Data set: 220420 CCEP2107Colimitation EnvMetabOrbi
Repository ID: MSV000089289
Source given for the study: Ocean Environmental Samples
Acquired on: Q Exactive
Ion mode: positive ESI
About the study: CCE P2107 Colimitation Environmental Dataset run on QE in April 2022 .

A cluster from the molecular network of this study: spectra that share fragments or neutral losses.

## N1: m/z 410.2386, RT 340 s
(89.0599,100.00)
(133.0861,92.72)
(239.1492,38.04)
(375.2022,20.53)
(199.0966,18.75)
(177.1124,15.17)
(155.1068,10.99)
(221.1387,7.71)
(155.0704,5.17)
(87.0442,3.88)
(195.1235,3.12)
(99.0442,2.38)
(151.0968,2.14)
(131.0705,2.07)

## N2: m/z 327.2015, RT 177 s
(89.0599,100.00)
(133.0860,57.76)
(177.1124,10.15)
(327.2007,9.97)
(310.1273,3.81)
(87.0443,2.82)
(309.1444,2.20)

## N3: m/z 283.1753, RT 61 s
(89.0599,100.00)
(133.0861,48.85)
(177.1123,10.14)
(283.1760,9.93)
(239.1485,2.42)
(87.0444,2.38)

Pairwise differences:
N2 = N3 +C2H4O (44.0262)
N1 = N3 +C6H9NO2 (127.0634)

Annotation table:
N3: [M+H]+, C12H26O7, OCCOCCOCCOCCOCCOCCO, Hexaethylene glycol [level 2]. Compound class: Organooxygen compounds.
N2: Ion formula C14H31O8+; adduct and structure open. Estimated probability 1.00.
N1: Best ion formula, uncertain: C18H36NO9+. Estimated probability 0.72.
